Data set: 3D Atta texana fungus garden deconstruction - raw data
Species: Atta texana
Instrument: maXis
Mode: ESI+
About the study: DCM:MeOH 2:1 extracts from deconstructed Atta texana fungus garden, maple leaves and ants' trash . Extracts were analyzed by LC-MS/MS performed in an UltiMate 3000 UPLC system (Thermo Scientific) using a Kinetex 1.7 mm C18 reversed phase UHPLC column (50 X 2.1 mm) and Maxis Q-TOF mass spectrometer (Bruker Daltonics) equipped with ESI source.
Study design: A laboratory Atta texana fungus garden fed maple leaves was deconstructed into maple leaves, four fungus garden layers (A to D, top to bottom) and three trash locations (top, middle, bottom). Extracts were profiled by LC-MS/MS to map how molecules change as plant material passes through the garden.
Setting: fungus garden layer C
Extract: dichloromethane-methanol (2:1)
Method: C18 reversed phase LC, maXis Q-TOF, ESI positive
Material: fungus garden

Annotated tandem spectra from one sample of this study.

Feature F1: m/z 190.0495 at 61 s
116.0494 (15, C8H6N+ (C2H2O3 lost)), 134.0600 (3), 144.0439 (12, C9H6NO+ (CH2O2 lost)), 162.0549 (100, C9H8NO2+ (CO lost)), 163.0579 (11), 190.0484 (3, C10H8NO3+ (precursor))
-> Composition C10H8NO3+; not identified further. Confidence 1.00.

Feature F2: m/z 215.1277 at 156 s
95.0851 (11, C7H11+), 105.0705 (64, C8H9+), 107.0831 (10), 109.0646 (21, C7H9O+), 109.1056 (12), 119.0861 (11, C9H11+ (C2H8O4 lost)), 121.1011 (100, C9H13+ (C2H6O4 lost)), 127.1115 (26, C8H15O+ (C3H4O3 lost)), 133.0738 (13), 137.0954 (11, C9H13O+ (C2H6O3 lost)), 152.0650 (12), 155.1088 (10), 181.1267 (16), 185.0717 (14)
-> Composition C11H19O4+; not identified further. Confidence 0.93.

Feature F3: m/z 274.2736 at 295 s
95.0884 (1), 102.0898 (2), 106.0856 (8), 120.0744 (1), 131.0852 (1), 133.0996 (1), 160.0616 (1), 210.2171 (1), 212.2353 (2), 230.2480 (6, C14H32NO+ (C2H4O lost)), 231.2520 (2), 256.2619 (18, C16H34NO+ (H2O lost)), 257.2675 (5), 274.2732 (100, C16H36NO2+ (precursor))
-> Composition C16H36NO2+; not identified further. Confidence 1.00.

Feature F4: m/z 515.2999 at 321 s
107.0862 (38, C8H11+), 123.1176 (26, C9H15+), 135.1171 (22, C10H15+), 165.1262 (40), 173.1343 (23), 189.1650 (24), 193.1227 (100, C12H17O2+), 329.2073 (29), 399.2894 (50, C26H39O3+), 423.2830 (37), 441.3046 (37), 469.2942 (83, C29H41O5+ (CH2O2 lost)), 513.3084 (33), 515.2975 (77, C30H43O7+ (precursor))
-> Composition C30H43O7+; not identified further. Confidence 0.98.

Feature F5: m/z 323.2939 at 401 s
95.0853 (42, C7H11+), 109.1009 (42, C8H13+), 119.0866 (56), 121.1024 (44), 123.0814 (39), 133.1021 (35), 137.1326 (41, C10H17+), 147.1159 (100, C11H15+), 161.1328 (72, C12H17+), 165.1229 (33), 175.1471 (37, C13H19+), 179.1431 (41, C12H19O+), 189.1633 (34), 263.2732 (38, C19H35+ (C2H4O2 lost))
-> Composition C21H39O2+; not identified further. Confidence 0.97.

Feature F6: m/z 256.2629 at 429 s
95.0872 (3), 100.0774 (1), 102.0919 (12, C5H12NO+), 111.0833 (1), 111.1192 (1), 116.1062 (3, C6H14NO+), 130.1234 (2, C7H16NO+), 149.1359 (1), 158.1557 (2), 171.0834 (1), 172.0874 (1), 172.1694 (2, C10H22NO+ (C6H12 lost)), 174.9737 (1), 256.2632 (100, C16H34NO+ (precursor))
-> Ion C16H34NO+, likely [M+H]+ of C16H33NO; structure open. Confidence 0.94.
Candidates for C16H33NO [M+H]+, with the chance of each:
  N,N-dimethyltetradecanamide, CCCCCCCCCCCCCC(=O)N(C)C: 35%
  not listed: 65%

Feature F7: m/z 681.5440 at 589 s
109.1022 (17), 135.1160 (37, C10H15+), 161.1354 (13), 175.1470 (21, C13H19+), 177.1628 (13, C13H21+), 189.1640 (73, C14H21+), 217.1588 (38, C15H21O+), 235.1689 (26, C15H23O2+), 271.2045 (13, C19H27O+), 407.3315 (18, C29H43O+), 423.3617 (13, C30H47O+), 435.3193 (21), 635.5364 (14, C43H71O3+ (CH2O2 lost)), 681.5456 (100, C44H73O5+ (precursor))
-> Composition C44H73O5+; not identified further. Confidence 0.97.
Candidates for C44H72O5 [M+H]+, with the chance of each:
  C=C(C)C12CC(OC(=O)CCCCCCCCCCCCC)C3(CCC4(C)C(CCC5C6(C)CCC(O)C(C)(C)C6CCC54C)C13)C(=O)O2: 15%
  not listed: 85%

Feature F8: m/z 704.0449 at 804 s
129.9809 (7), 135.0061 (8), 194.1287 (9), 219.0045 (7), 340.7932 (7), 359.4056 (6), 455.9930 (8), 524.8514 (6), 582.0099 (9), 602.0193 (10), 622.0274 (8), 644.0098 (100), 645.0098 (20, C15H16F3N4O19S+ (C2H5NO lost)), 686.0365 (9, C17H19F3N5O19S+ (H2O lost))
-> Ion C17H21F3N5O20S+; neutral C17H20F3N5O20S, RDBE 9; structure open.
